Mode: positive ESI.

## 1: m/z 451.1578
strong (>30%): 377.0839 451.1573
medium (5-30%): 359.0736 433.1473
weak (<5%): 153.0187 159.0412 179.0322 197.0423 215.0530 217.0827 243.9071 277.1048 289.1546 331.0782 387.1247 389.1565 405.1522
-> Likely formula C20H28O10 ([M+Na]+, ion C20H28NaO10+). Likely class: Organooxygen compounds. Estimated probability 0.99. Eluted at 296 s.
Peaks: m/z 451.1573 C20H28NaO10+ (precursor) | m/z 433.1473 C20H26NaO9+ (loss of H2O) | m/z 405.1522 C19H26NaO8+ (loss of CH2O2) | m/z 377.0839 C16H18NaO9+ (loss of C4H10O) | m/z 153.0187 C7H5O4+

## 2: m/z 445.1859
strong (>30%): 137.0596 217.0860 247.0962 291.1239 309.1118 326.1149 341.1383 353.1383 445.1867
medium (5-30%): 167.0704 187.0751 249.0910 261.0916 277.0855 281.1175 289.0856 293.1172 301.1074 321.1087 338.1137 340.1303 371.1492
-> Ion formula C24H29O8+; adduct and structure open. Estimated probability 0.96. Eluted at 289 s.
Peaks: m/z 445.1867 C24H29O8+ (precursor) | m/z 371.1492 C21H23O6+ (loss of C3H6O2) | m/z 353.1383 C21H21O5+ (loss of C3H8O3) | m/z 341.1383 C20H21O5+ | m/z 340.1303 C20H20O5+• | m/z 326.1149 C19H18O5+• | m/z 309.1118 C19H17O4+ | m/z 301.1074 C17H17O5+ | m/z 293.1172 C19H17O3+ | m/z 291.1239 C16H19O5+ | m/z 281.1175 C18H17O3+ | m/z 249.0910 C17H13O2+ | m/z 247.0962 C14H15O4+ | m/z 217.0860 C13H13O3+ | m/z 187.0751 C12H11O2+ | m/z 167.0704 C9H11O3+ | m/z 137.0596 C8H9O2+

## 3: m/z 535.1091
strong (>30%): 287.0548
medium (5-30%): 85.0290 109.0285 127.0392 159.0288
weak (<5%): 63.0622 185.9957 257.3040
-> Ion formula C24H23O14+; adduct and structure open. Estimated probability 1.00. Eluted at 300 s.
Peaks: m/z 287.0548 C15H11O6+ | m/z 159.0288 C6H7O5+ | m/z 127.0392 C6H7O3+ | m/z 109.0285 C6H5O2+ | m/z 85.0290 C4H5O2+

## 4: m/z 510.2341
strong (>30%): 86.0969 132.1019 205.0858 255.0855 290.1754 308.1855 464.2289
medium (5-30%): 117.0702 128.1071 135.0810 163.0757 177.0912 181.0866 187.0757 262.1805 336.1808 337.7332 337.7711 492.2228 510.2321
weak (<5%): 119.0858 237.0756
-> Best ion formula, uncertain: C25H36NO10+. Likely class: Carboxylic acids and derivatives. Estimated probability 0.86. Eluted at 279 s.
Peaks: m/z 510.2321 C25H36NO10+ (precursor) | m/z 492.2228 C25H34NO9+ (loss of H2O) | m/z 464.2289 C24H34NO8+ (loss of CH2O2) | m/z 336.1808 C18H26NO5+ | m/z 308.1855 C17H26NO4+ | m/z 290.1754 C17H24NO3+ | m/z 262.1805 C16H24NO2+ | m/z 237.0756 C12H13O5+ | m/z 205.0858 C12H13O3+ | m/z 187.0757 C12H11O2+ | m/z 181.0866 C10H13O3+ | m/z 177.0912 C11H13O2+ | m/z 163.0757 C10H11O2+ | m/z 135.0810 C9H11O+ | m/z 132.1019 C6H14NO2+ | m/z 128.1071 C7H14NO+ | m/z 119.0858 C9H11+ | m/z 117.0702 C9H9+ | m/z 86.0969 C5H12N+

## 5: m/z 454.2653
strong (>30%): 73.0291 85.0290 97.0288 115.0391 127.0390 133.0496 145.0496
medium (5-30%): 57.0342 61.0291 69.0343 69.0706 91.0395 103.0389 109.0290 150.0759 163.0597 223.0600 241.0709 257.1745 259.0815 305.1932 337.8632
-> Likely formula C20H36O10 ([M+NH4]+, ion C20H40NO10+). Estimated probability 0.99. Eluted at 333 s.
Peaks: m/z 257.1745 C14H25O4+ | m/z 241.0709 C11H13O6+ | m/z 223.0600 C11H11O5+ | m/z 163.0597 C6H11O5+ | m/z 150.0759 C5H12NO4+ | m/z 145.0496 C6H9O4+ | m/z 133.0496 C5H9O4+ | m/z 127.0390 C6H7O3+ | m/z 115.0391 C5H7O3+ | m/z 109.0290 C6H5O2+ | m/z 103.0389 C4H7O3+ | m/z 97.0288 C5H5O2+ | m/z 91.0395 C3H7O3+ | m/z 85.0290 C4H5O2+ | m/z 73.0291 C3H5O2+ | m/z 69.0706 C5H9+ | m/z 69.0343 C4H5O+ | m/z 61.0291 C2H5O2+ | m/z 57.0342 C3H5O+

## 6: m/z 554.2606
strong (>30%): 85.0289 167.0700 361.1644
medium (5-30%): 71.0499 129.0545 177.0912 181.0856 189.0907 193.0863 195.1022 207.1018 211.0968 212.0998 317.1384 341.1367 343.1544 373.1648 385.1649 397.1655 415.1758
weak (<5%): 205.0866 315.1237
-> Likely formula C27H36O11 ([M+NH4]+, ion C27H40NO11+). Estimated probability 0.97. Eluted at 307 s.
Structure candidates for C27H36O11 [M+NH4]+, most likely first: COc1cc(C2Oc3c(OC)cc(CCCO)cc3C2COC2OC(C)C(O)C(O)C2O)cc(OC)c1O: 0.15 | COc1cc(C2Oc3c(OC)cc(CCCO)cc3C2CO)cc(OC)c1OC1OC(C)C(O)C(O)C1O (in silico): 0.03 | something else: 0.82
Peaks: m/z 373.1648 C21H25O6+ | m/z 361.1644 C20H25O6+ | m/z 343.1544 C20H23O5+ | m/z 317.1384 C18H21O5+ | m/z 315.1237 C18H19O5+ | m/z 211.0968 C11H15O4+ | m/z 207.1018 C12H15O3+ | m/z 205.0866 C12H13O3+ | m/z 195.1022 C11H15O3+ | m/z 193.0863 C11H13O3+ | m/z 189.0907 C12H13O2+ | m/z 181.0856 C10H13O3+ | m/z 177.0912 C11H13O2+ | m/z 167.0700 C9H11O3+ | m/z 129.0545 C6H9O3+ | m/z 85.0289 C4H5O2+ | m/z 71.0499 C4H7O+

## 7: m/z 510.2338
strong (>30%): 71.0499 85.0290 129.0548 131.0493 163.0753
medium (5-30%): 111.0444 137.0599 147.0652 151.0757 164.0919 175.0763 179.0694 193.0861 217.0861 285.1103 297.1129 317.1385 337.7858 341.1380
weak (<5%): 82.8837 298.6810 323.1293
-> Likely formula C25H32O10 ([M+NH4]+, ion C25H36NO10+). Estimated probability 0.99. Eluted at 318 s.
Structure candidates for C25H32O10 [M+NH4]+, most likely first: Massonianoside B, COc1cc(C2Oc3c(O)cc(CCCO)cc3C2CO)ccc1OC1OC(C)C(O)C(O)C1O: 0.16 | COc1cc(C2Oc3cc(CCCO)ccc3OC2COC2OC(C)C(O)C(O)C2O)ccc1O: 0.05 | something else: 0.79
Peaks: m/z 317.1385 C18H21O5+ | m/z 217.0861 C13H13O3+ | m/z 193.0861 C11H13O3+ | m/z 175.0763 C11H11O2+ | m/z 164.0919 C6H14NO4+ | m/z 163.0753 C10H11O2+ | m/z 151.0757 C9H11O2+ | m/z 147.0652 C6H11O4+ | m/z 137.0599 C8H9O2+ | m/z 131.0493 C9H7O+ | m/z 129.0548 C6H9O3+ | m/z 111.0444 C6H7O2+ | m/z 85.0290 C4H5O2+ | m/z 71.0499 C4H7O+

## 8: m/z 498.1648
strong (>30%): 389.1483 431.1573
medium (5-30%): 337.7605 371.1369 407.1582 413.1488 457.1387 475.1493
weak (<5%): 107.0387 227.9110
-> No annotation. Eluted at 270 s.

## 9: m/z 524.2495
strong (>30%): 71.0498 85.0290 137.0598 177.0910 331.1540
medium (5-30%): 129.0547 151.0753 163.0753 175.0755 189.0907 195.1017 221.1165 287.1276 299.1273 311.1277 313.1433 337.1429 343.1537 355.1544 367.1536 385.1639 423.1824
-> Tentative: Icariside E4 (C26H34O10, [M+NH4]+), COc1cc(C2Oc3c(OC)cc(CCCO)cc3C2CO)ccc1OC1OC(C)C(O)C(O)C1O, or a close isomer. Eluted at 311 s.
Peaks: m/z 343.1537 C20H23O5+ | m/z 331.1540 C19H23O5+ | m/z 313.1433 C19H21O4+ | m/z 287.1276 C17H19O4+ | m/z 195.1017 C11H15O3+ | m/z 177.0910 C11H13O2+ | m/z 175.0755 C11H11O2+ | m/z 163.0753 C10H11O2+ | m/z 151.0753 C9H11O2+ | m/z 137.0598 C8H9O2+ | m/z 129.0547 C6H9O3+ | m/z 85.0290 C4H5O2+ | m/z 71.0498 C4H7O+

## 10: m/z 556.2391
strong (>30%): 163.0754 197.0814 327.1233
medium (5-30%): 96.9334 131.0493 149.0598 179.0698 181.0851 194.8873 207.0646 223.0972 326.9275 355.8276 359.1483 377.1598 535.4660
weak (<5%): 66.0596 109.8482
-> Likely formula C26H34O12 ([M+NH4]+, ion C26H38NO12+). Likely class: Lignan glycosides. Estimated probability 0.96. Eluted at 280 s.
Peaks: m/z 377.1598 C20H25O7+ | m/z 223.0972 C12H15O4+ | m/z 207.0646 C11H11O4+ | m/z 197.0814 C10H13O4+ | m/z 179.0698 C10H11O3+ | m/z 163.0754 C10H11O2+ | m/z 149.0598 C9H9O2+ | m/z 131.0493 C9H7O+

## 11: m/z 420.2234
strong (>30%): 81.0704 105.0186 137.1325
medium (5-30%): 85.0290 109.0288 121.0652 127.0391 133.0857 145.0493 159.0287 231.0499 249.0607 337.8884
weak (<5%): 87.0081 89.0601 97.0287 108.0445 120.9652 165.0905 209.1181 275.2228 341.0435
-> Likely formula C19H30O9 ([M+NH4]+, ion C19H34NO9+). Estimated probability 0.94. Eluted at 357 s.
Structure candidates for C19H30O9 [M+NH4]+, most likely first: C=CC(C)(CCC=C(C)C)OC1OC(COC(=O)CC(=O)O)C(O)C(O)C1O: 0.44 | CC(C)=CCCC(C)=CCOC1OC(COC(=O)CC(=O)O)C(O)C(O)C1O: 0.33 | something else: 0.23
Peaks: m/z 249.0607 C9H13O8+ | m/z 231.0499 C9H11O7+ | m/z 159.0287 C6H7O5+ | m/z 145.0493 C6H9O4+ | m/z 137.1325 C10H17+ | m/z 133.0857 C6H13O3+ | m/z 127.0391 C6H7O3+ | m/z 121.0652 C8H9O+ | m/z 109.0288 C6H5O2+ | m/z 105.0186 C3H5O4+ | m/z 97.0287 C5H5O2+ | m/z 87.0081 C3H3O3+ | m/z 85.0290 C4H5O2+ | m/z 81.0704 C6H9+

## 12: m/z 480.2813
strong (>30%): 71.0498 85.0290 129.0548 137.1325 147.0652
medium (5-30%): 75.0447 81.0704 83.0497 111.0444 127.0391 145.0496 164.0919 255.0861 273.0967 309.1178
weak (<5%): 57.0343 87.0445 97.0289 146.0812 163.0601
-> Likely formula C22H38O10 ([M+NH4]+, ion C22H42NO10+). Estimated probability 0.99. Eluted at 311 s.
Peaks: m/z 309.1178 C12H21O9+ | m/z 255.0861 C12H15O6+ | m/z 164.0919 C6H14NO4+ | m/z 147.0652 C6H11O4+ | m/z 145.0496 C6H9O4+ | m/z 137.1325 C10H17+ | m/z 129.0548 C6H9O3+ | m/z 127.0391 C6H7O3+ | m/z 111.0444 C6H7O2+ | m/z 85.0290 C4H5O2+ | m/z 83.0497 C5H7O+ | m/z 81.0704 C6H9+ | m/z 75.0447 C3H7O2+ | m/z 71.0498 C4H7O+ | m/z 57.0343 C3H5O+

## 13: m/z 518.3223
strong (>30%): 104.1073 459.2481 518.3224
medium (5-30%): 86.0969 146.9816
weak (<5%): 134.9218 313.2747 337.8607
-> LPC 16:0, C24H50NO7P, [M+Na]+ (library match). Eluted at 375 s.
Peaks: m/z 518.3224 C24H50NNaO7P+ (precursor) | m/z 459.2481 C21H41NaO7P+ (loss of C3H9N) | m/z 313.2747 C19H37O3+ | m/z 146.9816 C2H5NaO4P+ | m/z 104.1073 C5H14NO+ | m/z 86.0969 C5H12N+

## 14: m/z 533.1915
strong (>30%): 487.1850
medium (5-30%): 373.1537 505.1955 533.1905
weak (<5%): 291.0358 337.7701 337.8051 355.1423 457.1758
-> Unknown. Eluted at 307 s.

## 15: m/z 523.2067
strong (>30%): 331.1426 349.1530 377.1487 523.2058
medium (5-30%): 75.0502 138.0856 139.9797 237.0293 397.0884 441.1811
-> Unknown. Eluted at 335 s.

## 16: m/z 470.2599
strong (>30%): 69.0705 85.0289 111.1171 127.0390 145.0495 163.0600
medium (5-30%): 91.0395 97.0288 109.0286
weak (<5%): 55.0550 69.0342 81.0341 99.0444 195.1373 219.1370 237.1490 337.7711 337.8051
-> Likely formula C20H36O11 ([M+NH4]+, ion C20H40NO11+). Estimated probability 0.99. Eluted at 291 s.
Peaks: m/z 163.0600 C6H11O5+ | m/z 145.0495 C6H9O4+ | m/z 127.0390 C6H7O3+ | m/z 111.1171 C8H15+ | m/z 109.0286 C6H5O2+ | m/z 97.0288 C5H5O2+ | m/z 91.0395 C3H7O3+ | m/z 85.0289 C4H5O2+ | m/z 69.0705 C5H9+ | m/z 69.0342 C4H5O+ | m/z 55.0550 C4H7+

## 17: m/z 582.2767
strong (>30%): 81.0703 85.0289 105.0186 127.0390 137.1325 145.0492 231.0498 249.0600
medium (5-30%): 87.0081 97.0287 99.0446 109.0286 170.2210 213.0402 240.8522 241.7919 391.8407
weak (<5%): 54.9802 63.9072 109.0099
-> Likely formula C25H40O14 ([M+NH4]+, ion C25H44NO14+). Estimated probability 0.98. Eluted at 317 s.
Peaks: m/z 249.0600 C9H13O8+ | m/z 231.0498 C9H11O7+ | m/z 213.0402 C9H9O6+ | m/z 145.0492 C6H9O4+ | m/z 137.1325 C10H17+ | m/z 127.0390 C6H7O3+ | m/z 109.0286 C6H5O2+ | m/z 105.0186 C3H5O4+ | m/z 99.0446 C5H7O2+ | m/z 97.0287 C5H5O2+ | m/z 87.0081 C3H3O3+ | m/z 85.0289 C4H5O2+ | m/z 81.0703 C6H9+

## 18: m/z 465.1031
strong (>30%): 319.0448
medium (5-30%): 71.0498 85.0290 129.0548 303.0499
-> Myricitrin, C21H20O12, [M+H]+, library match (level 2). SMILES c1(OC2OC(C)C(O)C(O)C2O)c(-c2cc(O)c(O)c(O)c2)oc2cc(O)cc(O)c2c1=O Isomers are not excluded. Eluted at 270 s.
Peaks: m/z 319.0448 C15H11O8+ | m/z 303.0499 C15H11O7+ | m/z 129.0548 C6H9O3+ | m/z 85.0290 C4H5O2+ | m/z 71.0498 C4H7O+

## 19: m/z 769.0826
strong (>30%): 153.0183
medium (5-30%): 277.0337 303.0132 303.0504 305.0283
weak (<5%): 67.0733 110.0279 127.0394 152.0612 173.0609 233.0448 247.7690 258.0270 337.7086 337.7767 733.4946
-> No annotation. Eluted at 277 s.

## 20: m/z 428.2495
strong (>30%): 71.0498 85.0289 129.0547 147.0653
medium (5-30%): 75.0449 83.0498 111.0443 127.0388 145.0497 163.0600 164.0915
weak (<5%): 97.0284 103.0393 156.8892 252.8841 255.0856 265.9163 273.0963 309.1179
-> Likely formula C18H34O10 ([M+NH4]+, ion C18H38NO10+). Estimated probability 0.99. Eluted at 279 s.
Structure candidates for C18H34O10 [M+NH4]+, most likely first: CCCCCCOC1OC(COC2OC(C)C(O)C(O)C2O)C(O)C(O)C1O (in silico): 0.06 | CCCCCCOC1OC(CO)C(O)C(O)C1OC1OC(C)C(O)C(O)C1O: 0.04 | something else: 0.90
Peaks: m/z 164.0915 C6H14NO4+ | m/z 163.0600 C6H11O5+ | m/z 147.0653 C6H11O4+ | m/z 145.0497 C6H9O4+ | m/z 129.0547 C6H9O3+ | m/z 127.0388 C6H7O3+ | m/z 111.0443 C6H7O2+ | m/z 85.0289 C4H5O2+ | m/z 83.0498 C5H7O+ | m/z 75.0449 C3H7O2+ | m/z 71.0498 C4H7O+

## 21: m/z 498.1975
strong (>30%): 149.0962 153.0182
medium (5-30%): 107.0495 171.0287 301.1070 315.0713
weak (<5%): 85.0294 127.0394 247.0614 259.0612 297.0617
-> Likely formula C23H28O11 ([M+NH4]+, ion C23H32NO11+). Estimated probability 1.00. Eluted at 282 s.
Structure candidates for C23H28O11 [M+NH4]+, most likely first: CC(CCc1ccc(O)cc1)OC1OC(COC(=O)c2cc(O)c(O)c(O)c2)C(O)C(O)C1O: 0.44 | Querglanin, Cc1cc(OC2OC(COC(=O)c3cc(O)c(O)c(O)c3)C(O)C(O)C2O)c(C(C)C)cc1O: 0.09 | something else: 0.47
Peaks: m/z 315.0713 C13H15O9+ | m/z 301.1070 C17H17O5+ | m/z 297.0617 C13H13O8+ | m/z 259.0612 C14H11O5+ | m/z 171.0287 C7H7O5+ | m/z 153.0182 C7H5O4+ | m/z 149.0962 C10H13O+ | m/z 107.0495 C7H7O+

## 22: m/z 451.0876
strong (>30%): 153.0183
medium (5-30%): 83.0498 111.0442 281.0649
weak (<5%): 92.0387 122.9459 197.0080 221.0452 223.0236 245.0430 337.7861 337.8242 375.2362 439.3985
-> Ion formula C20H19O12+; adduct and structure open. Likely class: Benzene and substituted derivatives. Estimated probability 1.00. Eluted at 315 s.
Peaks: m/z 197.0080 C8H5O6+ | m/z 153.0183 C7H5O4+ | m/z 111.0442 C6H7O2+ | m/z 83.0498 C5H7O+

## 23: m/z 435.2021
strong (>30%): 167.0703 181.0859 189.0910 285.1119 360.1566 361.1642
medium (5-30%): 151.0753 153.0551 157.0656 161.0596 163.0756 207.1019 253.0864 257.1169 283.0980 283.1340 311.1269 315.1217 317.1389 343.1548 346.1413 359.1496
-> Ion formula C23H31O8+; adduct and structure open. Estimated probability 0.99. Eluted at 301 s.
Peaks: m/z 361.1642 C20H25O6+ (loss of C3H6O2) | m/z 360.1566 C20H24O6+• | m/z 359.1496 C20H23O6+ (loss of C3H8O2) | m/z 346.1413 C19H22O6+• | m/z 343.1548 C20H23O5+ (loss of C3H8O3) | m/z 317.1389 C18H21O5+ | m/z 285.1119 C17H17O4+ | m/z 283.1340 C18H19O3+ | m/z 257.1169 C16H17O3+ | m/z 207.1019 C12H15O3+ | m/z 189.0910 C12H13O2+ | m/z 181.0859 C10H13O3+ | m/z 167.0703 C9H11O3+ | m/z 163.0756 C10H11O2+ | m/z 161.0596 C10H9O2+ | m/z 157.0656 C11H9O+ | m/z 153.0551 C8H9O3+ | m/z 151.0753 C9H11O2+

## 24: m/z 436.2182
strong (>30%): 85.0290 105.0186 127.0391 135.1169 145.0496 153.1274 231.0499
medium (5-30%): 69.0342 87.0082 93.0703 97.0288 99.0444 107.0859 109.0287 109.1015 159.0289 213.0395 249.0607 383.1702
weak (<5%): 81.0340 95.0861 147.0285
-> Likely formula C19H30O10 ([M+NH4]+, ion C19H34NO10+). Estimated probability 0.95. Eluted at 270 s.
Structure candidates for C19H30O10 [M+NH4]+, most likely first: CC(C)C1=CC(OC2OC(COC(=O)CC(=O)O)C(O)C(O)C2O)C(C)(O)CC1: 0.10 | CC(C)C1=C(OC2OC(COC(=O)CC(=O)O)C(O)C(O)C2O)CC(C)(O)CC1: 0.04 | something else: 0.86
Peaks: m/z 383.1702 C19H27O8+ (loss of 2 H2O + NH3) | m/z 249.0607 C9H13O8+ | m/z 231.0499 C9H11O7+ | m/z 213.0395 C9H9O6+ | m/z 159.0289 C6H7O5+ | m/z 153.1274 C10H17O+ | m/z 147.0285 C5H7O5+ | m/z 145.0496 C6H9O4+ | m/z 135.1169 C10H15+ | m/z 127.0391 C6H7O3+ | m/z 109.1015 C8H13+ | m/z 109.0287 C6H5O2+ | m/z 107.0859 C8H11+ | m/z 105.0186 C3H5O4+ | m/z 99.0444 C5H7O2+ | m/z 97.0288 C5H5O2+ | m/z 95.0861 C7H11+ | m/z 93.0703 C7H9+ | m/z 87.0082 C3H3O3+ | m/z 85.0290 C4H5O2+ | m/z 81.0340 C5H5O+ | m/z 69.0342 C4H5O+

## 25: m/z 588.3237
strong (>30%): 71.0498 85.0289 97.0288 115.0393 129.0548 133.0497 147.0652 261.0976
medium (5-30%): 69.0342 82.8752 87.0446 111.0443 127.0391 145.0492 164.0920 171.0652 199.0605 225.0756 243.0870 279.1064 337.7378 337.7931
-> Likely formula C25H46O14 ([M+NH4]+, ion C25H50NO14+). Estimated probability 0.94. Eluted at 316 s.
Peaks: m/z 261.0976 C11H17O7+ | m/z 243.0870 C11H15O6+ | m/z 225.0756 C11H13O5+ | m/z 199.0605 C9H11O5+ | m/z 171.0652 C8H11O4+ | m/z 164.0920 C6H14NO4+ | m/z 147.0652 C6H11O4+ | m/z 145.0492 C6H9O4+ | m/z 133.0497 C5H9O4+ | m/z 129.0548 C6H9O3+ | m/z 127.0391 C6H7O3+ | m/z 115.0393 C5H7O3+ | m/z 111.0443 C6H7O2+ | m/z 97.0288 C5H5O2+ | m/z 87.0446 C4H7O2+ | m/z 85.0289 C4H5O2+ | m/z 71.0498 C4H7O+ | m/z 69.0342 C4H5O+

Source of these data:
Sample origin: Loropetalum chinense
Acquired on: Orbitrap Fusion
Study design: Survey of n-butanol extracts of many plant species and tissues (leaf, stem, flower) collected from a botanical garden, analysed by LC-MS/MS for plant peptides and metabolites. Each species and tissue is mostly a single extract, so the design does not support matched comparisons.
Material: leaf
Setting: botanical garden, adult live plants
Project: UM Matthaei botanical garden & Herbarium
